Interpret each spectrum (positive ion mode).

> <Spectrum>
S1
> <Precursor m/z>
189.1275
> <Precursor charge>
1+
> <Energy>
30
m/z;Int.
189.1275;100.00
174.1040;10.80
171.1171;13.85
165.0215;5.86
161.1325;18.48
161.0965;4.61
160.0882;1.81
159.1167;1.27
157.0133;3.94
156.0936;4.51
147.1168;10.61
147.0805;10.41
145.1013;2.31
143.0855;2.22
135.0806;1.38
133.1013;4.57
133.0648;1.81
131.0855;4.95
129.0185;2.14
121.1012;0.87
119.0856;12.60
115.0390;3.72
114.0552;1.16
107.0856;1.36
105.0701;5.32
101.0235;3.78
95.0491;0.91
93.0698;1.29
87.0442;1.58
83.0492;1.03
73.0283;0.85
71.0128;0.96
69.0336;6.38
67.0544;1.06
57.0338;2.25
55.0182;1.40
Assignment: The ion is C13H17O+. May be an in-source fragment. Estimated probability 0.99. It comes off at 178 s.
Peak formulas, by exact mass: 55.0182 C3H3O+; 57.0338 C3H5O+; 67.0544 C5H7+; 69.0336 C4H5O+; 83.0492 C5H7O+; 93.0698 C7H9+ (C6H8O lost); 95.0491 C6H7O+ (C7H10 lost); 105.0701 C8H9+ (C5H8O lost); 107.0856 C8H11+ (C5H6O lost); 119.0856 C9H11+ (C4H6O lost); 121.1012 C9H13+ (C4H4O lost); 131.0855 C10H11+ (C3H6O lost); 133.0648 C9H9O+ (C4H8 lost); 133.1013 C10H13+ (C3H4O lost); 135.0806 C9H11O+ (C4H6 lost); 143.0855 C11H11+ (C2H6O lost); 145.1013 C11H13+ (C2H4O lost); 147.0805 C10H11O+ (C3H6 lost); 147.1168 C11H15+ (C2H2O lost); 156.0936 C12H12+•; 159.1167 C12H15+ (CH2O lost); 161.0965 C11H13O+ (C2H4 lost); 161.1325 C12H17+ (CO lost); 171.1171 C13H15+ (H2O lost); 174.1040 C12H14O+•; 189.1275 precursor

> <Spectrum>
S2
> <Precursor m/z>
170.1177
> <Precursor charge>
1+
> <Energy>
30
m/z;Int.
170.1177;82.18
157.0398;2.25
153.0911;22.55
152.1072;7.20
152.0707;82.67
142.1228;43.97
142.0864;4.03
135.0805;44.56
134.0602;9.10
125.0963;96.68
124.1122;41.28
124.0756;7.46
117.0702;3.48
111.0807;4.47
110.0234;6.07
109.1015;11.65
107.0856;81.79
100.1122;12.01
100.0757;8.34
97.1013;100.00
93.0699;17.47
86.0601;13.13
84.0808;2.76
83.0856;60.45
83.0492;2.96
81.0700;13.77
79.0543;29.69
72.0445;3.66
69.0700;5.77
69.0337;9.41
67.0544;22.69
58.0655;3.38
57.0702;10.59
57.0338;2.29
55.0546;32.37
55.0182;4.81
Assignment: The ion is C9H16NO2+. Estimated probability 1.00. It comes off at 178 s.
Peak formulas, by exact mass: 55.0182 C3H3O+; 55.0546 C4H7+; 57.0702 C4H9+; 67.0544 C5H7+; 69.0337 C4H5O+; 69.0700 C5H9+; 79.0543 C6H7+ (C3H9NO2 lost); 81.0700 C6H9+ (C3H7NO2 lost); 83.0856 C6H11+ (C3H5NO2 lost); 86.0601 C4H8NO+ (C5H8O lost); 93.0699 C7H9+ (C2H7NO2 lost); 97.1013 C7H13+ (C2H3NO2 lost); 100.0757 C5H10NO+ (C4H6O lost); 100.1122 C6H14N+ (C3H2O2 lost); 107.0856 C8H11+ (CH5NO2 lost); 109.1015 C8H13+ (CH3NO2 lost); 111.0807 C7H11O+ (C2H5NO lost); 124.0756 C7H10NO+ (C2H6O lost); 124.1122 C8H14N+ (CH2O2 lost); 125.0963 C8H13O+ (CH3NO lost); 135.0805 C9H11O+ (H2O + NH3 lost); 142.0864 C7H12NO2+ (C2H4 lost); 142.1228 C8H16NO+ (CO lost); 152.1072 C9H14NO+ (H2O lost); 153.0911 C9H13O2+ (NH3 lost); 170.1177 precursor

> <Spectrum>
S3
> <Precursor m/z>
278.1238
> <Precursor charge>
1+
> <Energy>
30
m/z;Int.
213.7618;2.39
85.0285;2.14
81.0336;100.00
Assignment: Likely formula C11H16O7 ([M+NH4]+, ion C11H20NO7+). Likely class: Organooxygen compounds. Estimated probability 0.91. It comes off at 179 s.
Possible structures for C11H16O7 [M+NH4]+ (probability): 2-(furan-2-ylmethoxy)-6-(hydroxymethyl)oxane-3,4,5-triol, OCC1OC(OCc2ccco2)C(O)C(O)C1O (in silico) (19%); beta-Furfuryl-beta-glucoside, OCC1OC(OCc2ccoc2)C(O)C(O)C1O (6%); none of these (75%)
Peak formulas, by exact mass: 81.0336 C5H5O+

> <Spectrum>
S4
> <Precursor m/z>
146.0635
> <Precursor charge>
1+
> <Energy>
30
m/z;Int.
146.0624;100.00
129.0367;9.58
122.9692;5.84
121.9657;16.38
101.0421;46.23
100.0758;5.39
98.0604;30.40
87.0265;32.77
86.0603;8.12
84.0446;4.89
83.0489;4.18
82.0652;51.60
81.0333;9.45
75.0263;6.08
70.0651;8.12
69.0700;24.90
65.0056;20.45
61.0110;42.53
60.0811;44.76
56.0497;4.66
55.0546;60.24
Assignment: The ion is C6H12NOS+. Estimated probability 1.00. It comes off at 180 s.
Peak formulas, by exact mass: 55.0546 C4H7+ (C2H5NOS lost); 56.0497 C3H6N+ (C3H6OS lost); 60.0811 C3H10N+ (C3H2OS lost); 61.0110 C2H5S+ (C4H7NO lost); 65.0056 CH5OS+ (C5H7N lost); 69.0700 C5H9+ (CH3NOS lost); 70.0651 C4H8N+ (C2H4OS lost); 75.0263 C3H7S+ (C3H5NO lost); 81.0333 C5H5O+ (CH7NS lost); 82.0652 C5H8N+ (CH4OS lost); 83.0489 C5H7O+ (CH5NS lost); 84.0446 C4H6NO+ (C2H6S lost); 86.0603 C4H8NO+ (C2H4S lost); 87.0265 C4H7S+ (C2H5NO lost); 98.0604 C5H8NO+ (CH4S lost); 100.0758 C5H10NO+ (CH2S lost); 101.0421 C5H9S+ (CH3NO lost); 129.0367 C6H9OS+ (NH3 lost); 146.0624 precursor

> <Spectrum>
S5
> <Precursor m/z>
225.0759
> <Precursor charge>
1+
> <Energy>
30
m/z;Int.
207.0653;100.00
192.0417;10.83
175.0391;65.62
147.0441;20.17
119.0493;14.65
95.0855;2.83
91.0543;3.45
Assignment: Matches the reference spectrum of Sinapic acid. Formula C11H12O5, ion [M+H]+, structure C(=CC(=O)O)c1cc(OC)c(O)c(OC)c1. Compound class: Cinnamic acids and derivatives. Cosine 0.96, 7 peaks. It comes off at 180 s.
Peak formulas, by exact mass: 91.0543 C7H7+ benzyl/tropylium; 119.0493 C8H7O+; 147.0441 C9H7O2+ coumaroyl acylium; 175.0391 C10H7O3+ (CH6O2 lost); 192.0417 C10H8O4+•; 207.0653 C11H11O4+ (H2O lost)

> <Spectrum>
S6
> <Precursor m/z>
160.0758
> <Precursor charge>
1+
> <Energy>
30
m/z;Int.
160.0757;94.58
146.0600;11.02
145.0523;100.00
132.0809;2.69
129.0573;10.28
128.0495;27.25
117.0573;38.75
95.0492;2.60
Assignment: The ion is C10H10NO+. May be an in-source fragment. Estimated probability 0.99. It comes off at 181 s.
Peak formulas, by exact mass: 117.0573 C8H7N+•; 128.0495 C9H6N+ (CH4O lost); 129.0573 C9H7N+•; 145.0523 C9H7NO+•; 146.0600 C9H8NO+ (CH2 lost); 160.0757 precursor

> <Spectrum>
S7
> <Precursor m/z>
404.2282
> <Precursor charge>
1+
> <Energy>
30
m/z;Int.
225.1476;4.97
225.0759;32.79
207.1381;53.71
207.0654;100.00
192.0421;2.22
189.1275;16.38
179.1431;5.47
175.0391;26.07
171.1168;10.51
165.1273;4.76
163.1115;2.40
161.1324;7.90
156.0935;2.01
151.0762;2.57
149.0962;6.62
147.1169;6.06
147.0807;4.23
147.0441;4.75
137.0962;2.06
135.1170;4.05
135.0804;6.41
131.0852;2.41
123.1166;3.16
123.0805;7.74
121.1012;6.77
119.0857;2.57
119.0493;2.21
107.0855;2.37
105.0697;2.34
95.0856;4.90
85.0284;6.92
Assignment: Likely formula C19H30O8 ([M+NH4]+, ion C19H34NO8+). Estimated probability 0.94. It comes off at 181 s.
Peak formulas, by exact mass: 85.0284 C4H5O2+; 95.0856 C7H11+; 121.1012 C9H13+; 123.0805 C8H11O+; 135.0804 C9H11O+; 135.1170 C10H15+; 147.0441 C9H7O2+; 147.0807 C10H11O+; 147.1169 C11H15+; 149.0962 C10H13O+; 161.1324 C12H17+; 165.1273 C11H17O+; 171.1168 C13H15+; 175.0391 C10H7O3+; 179.1431 C12H19O+; 189.1275 C13H17O+; 207.0654 C11H11O4+; 207.1381 C13H19O2+

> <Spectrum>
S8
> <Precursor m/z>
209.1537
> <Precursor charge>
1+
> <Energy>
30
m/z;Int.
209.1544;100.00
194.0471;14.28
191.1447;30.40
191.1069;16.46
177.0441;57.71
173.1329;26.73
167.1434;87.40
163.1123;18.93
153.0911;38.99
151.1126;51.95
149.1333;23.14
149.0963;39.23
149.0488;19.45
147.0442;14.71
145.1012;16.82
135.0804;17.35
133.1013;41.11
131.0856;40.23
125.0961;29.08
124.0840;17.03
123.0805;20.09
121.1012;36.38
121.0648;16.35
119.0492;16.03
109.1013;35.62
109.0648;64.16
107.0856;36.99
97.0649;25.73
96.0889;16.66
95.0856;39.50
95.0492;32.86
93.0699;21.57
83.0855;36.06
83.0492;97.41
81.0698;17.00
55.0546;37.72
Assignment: The ion is C13H21O2+. Estimated probability 1.00. It comes off at 182 s.
Peak formulas, by exact mass: 55.0546 C4H7+; 81.0698 C6H9+; 83.0492 C5H7O+; 83.0855 C6H11+; 93.0699 C7H9+; 95.0492 C6H7O+; 95.0856 C7H11+; 97.0649 C6H9O+; 107.0856 C8H11+; 109.0648 C7H9O+; 109.1013 C8H13+; 121.0648 C8H9O+ (C5H12O lost); 121.1012 C9H13+ (C4H8O2 lost); 123.0805 C8H11O+ (C5H10O lost); 125.0961 C8H13O+ (C5H8O lost); 131.0856 C10H11+ (C3H10O2 lost); 133.1013 C10H13+ (C3H8O2 lost); 135.0804 C9H11O+ (C4H10O lost); 145.1012 C11H13+ (C2H8O2 lost); 149.0963 C10H13O+ (C3H8O lost); 149.1333 C11H17+ (C2H4O2 lost); 151.1126 C10H15O+ (C3H6O lost); 153.0911 C9H13O2+ (C4H8 lost); 163.1123 C11H15O+ (C2H6O lost); 167.1434 C11H19O+ (C2H2O lost); 173.1329 C13H17+ (2 H2O lost); 209.1544 precursor

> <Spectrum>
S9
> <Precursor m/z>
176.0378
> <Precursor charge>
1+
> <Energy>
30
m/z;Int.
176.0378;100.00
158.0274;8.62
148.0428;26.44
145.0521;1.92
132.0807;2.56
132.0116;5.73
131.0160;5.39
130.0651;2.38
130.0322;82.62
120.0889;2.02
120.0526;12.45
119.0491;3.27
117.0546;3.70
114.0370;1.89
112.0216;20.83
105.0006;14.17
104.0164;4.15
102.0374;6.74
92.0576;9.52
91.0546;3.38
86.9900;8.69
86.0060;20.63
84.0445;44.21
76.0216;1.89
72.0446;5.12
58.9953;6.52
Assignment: The ion is C6H10NO3S+. Likely class: Carboxylic acids and derivatives. Estimated probability 1.00. It comes off at 182 s.
Peak formulas, by exact mass: 58.9953 C2H3S+; 72.0446 C3H6NO+; 84.0445 C4H6NO+ (C2H4O2S lost); 86.0060 C3H4NS+ (C3H6O3 lost); 86.9900 C3H3OS+ (C3H7NO2 lost); 102.0374 C4H8NS+ (C2H2O3 lost); 104.0164 C3H6NOS+ (C3H4O2 lost); 105.0006 C3H5O2S+ (C3H5NO lost); 112.0216 C5H6NS+ (CH2O2 + H2O lost); 117.0546 C5H9O3+ (CHNS lost); 130.0322 C5H8NOS+ (CH2O2 lost); 131.0160 C5H7O2S+ (CH3NO lost); 132.0116 C4H6NO2S+ (C2H4O lost); 148.0428 C5H10NO2S+ (CO lost); 158.0274 C6H8NO2S+ (H2O lost); 176.0378 precursor

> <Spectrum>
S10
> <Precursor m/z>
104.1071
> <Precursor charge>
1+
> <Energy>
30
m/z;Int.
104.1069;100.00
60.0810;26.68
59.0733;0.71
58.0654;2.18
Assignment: Choline, C[N+](C)(C)CCO; C5H14NO, [M]+. No standard was run. Likely class: Organonitrogen compounds. Estimated probability 0.93. It comes off at 182 s.
Possible structures for C5H14NO [M]+ (probability): Choline, C[N+](C)(C)CCO (93%); none of these (7%)
Peak formulas, by exact mass: 58.0654 C3H8N+ dimethyliminium; 60.0810 C3H10N+ protonated trimethylamine; 104.1069 precursor

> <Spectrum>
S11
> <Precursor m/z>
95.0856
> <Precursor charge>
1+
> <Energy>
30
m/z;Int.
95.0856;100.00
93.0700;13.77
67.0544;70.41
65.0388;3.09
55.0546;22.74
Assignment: The ion is C7H11+. Estimated probability 1.00. It comes off at 183 s.
Peak formulas, by exact mass: 55.0546 C4H7+ (C3H4 lost); 65.0388 C5H5+ (C2H6 lost); 67.0544 C5H7+ (C2H4 lost); 95.0856 precursor

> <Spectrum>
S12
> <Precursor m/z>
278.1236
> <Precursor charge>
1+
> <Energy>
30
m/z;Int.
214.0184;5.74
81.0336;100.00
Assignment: The ion is C11H20NO7+. Estimated probability 0.97. It comes off at 183 s.
Peak formulas, by exact mass: 81.0336 C5H5O+

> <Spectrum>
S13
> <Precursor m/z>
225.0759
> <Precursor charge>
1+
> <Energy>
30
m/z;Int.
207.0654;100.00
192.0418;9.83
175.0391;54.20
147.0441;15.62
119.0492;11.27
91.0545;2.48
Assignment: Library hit: Sinapic acid; C11H12O5; [M+H]+; COc1cc(C=CC(=O)O)cc(OC)c1O. Class: Cinnamic acids and derivatives. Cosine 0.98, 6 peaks. Co-elutes with S7, which gives this ion as a fragment: possibly formed in the source. It comes off at 184 s.
Peak formulas, by exact mass: 91.0545 C7H7+ benzyl/tropylium; 119.0492 C8H7O+; 147.0441 C9H7O2+ coumaroyl acylium; 175.0391 C10H7O3+ (CH6O2 lost); 207.0654 C11H11O4+ (H2O lost)

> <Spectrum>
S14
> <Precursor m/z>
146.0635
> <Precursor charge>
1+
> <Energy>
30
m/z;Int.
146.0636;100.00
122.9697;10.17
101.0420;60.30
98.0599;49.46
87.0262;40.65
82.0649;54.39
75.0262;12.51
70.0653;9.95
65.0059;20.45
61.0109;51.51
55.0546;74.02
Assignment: The ion is C6H12NOS+. Likely class: Sulfoxides. Estimated probability 1.00. It comes off at 185 s.
Peak formulas, by exact mass: 55.0546 C4H7+ (C2H5NOS lost); 61.0109 C2H5S+ (C4H7NO lost); 65.0059 CH5OS+ (C5H7N lost); 70.0653 C4H8N+ (C2H4OS lost); 75.0262 C3H7S+ (C3H5NO lost); 82.0649 C5H8N+ (CH4OS lost); 87.0262 C4H7S+ (C2H5NO lost); 98.0599 C5H8NO+ (CH4S lost); 101.0420 C5H9S+ (CH3NO lost); 146.0636 precursor

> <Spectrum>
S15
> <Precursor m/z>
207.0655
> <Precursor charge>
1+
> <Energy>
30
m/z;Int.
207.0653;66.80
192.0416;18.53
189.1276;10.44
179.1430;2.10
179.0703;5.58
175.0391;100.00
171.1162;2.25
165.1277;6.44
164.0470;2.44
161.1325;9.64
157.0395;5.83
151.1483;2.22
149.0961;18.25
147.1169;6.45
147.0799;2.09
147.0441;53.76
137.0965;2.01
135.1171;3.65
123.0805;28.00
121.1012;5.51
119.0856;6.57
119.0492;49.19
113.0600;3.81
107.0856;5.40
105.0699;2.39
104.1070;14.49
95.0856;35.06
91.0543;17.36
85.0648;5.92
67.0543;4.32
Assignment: The ion is C11H11O4+. Likely class: Cinnamic acids and derivatives. May be an in-source fragment. Estimated probability 1.00. It comes off at 185 s.
Peak formulas, by exact mass: 67.0543 C5H7+; 91.0543 C7H7+; 107.0856 C8H11+ (C3O4 lost); 119.0492 C8H7O+ (C3H4O3 lost); 119.0856 C9H11+ (C2O4 lost); 123.0805 C8H11O+ (C3O3 lost); 147.0441 C9H7O2+ (C2H4O2 lost); 175.0391 C10H7O3+ (CH4O lost); 179.0703 C10H11O3+ (CO lost); 192.0416 C10H8O4+•; 207.0653 precursor

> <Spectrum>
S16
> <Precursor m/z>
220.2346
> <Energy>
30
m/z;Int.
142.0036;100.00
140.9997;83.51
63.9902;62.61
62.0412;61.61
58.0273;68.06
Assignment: Unassigned. It comes off at 185 s.

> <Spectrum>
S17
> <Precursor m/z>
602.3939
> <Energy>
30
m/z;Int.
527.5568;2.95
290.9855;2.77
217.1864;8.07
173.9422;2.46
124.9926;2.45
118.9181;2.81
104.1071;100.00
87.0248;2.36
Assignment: Unknown. It comes off at 186 s.

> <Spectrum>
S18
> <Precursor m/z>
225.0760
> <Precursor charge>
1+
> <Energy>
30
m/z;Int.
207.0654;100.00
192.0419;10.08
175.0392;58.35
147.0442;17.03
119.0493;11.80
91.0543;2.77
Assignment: Level 2: Sinapic acid | C11H12O5 | [M+H]+ | COc1cc(C=CC(=O)O)cc(OC)c1O. Belongs to Phenylpropanoids and polyketides > Cinnamic acids and derivatives. It comes off at 187 s.
Peak formulas, by exact mass: 91.0543 C7H7+ benzyl/tropylium; 119.0493 C8H7O+; 147.0442 C9H7O2+ coumaroyl acylium; 175.0392 C10H7O3+ (CH6O2 lost); 192.0419 C10H8O4+•; 207.0654 C11H11O4+ (H2O lost)

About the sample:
Species: Arabidopsis thaliana
Mass spectrometer: Thermo Q Exactive HF hybrid Orbitrap
Sample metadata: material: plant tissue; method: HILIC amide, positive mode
Study: Arabidopsis Nit1 knockout metabolomics
Repository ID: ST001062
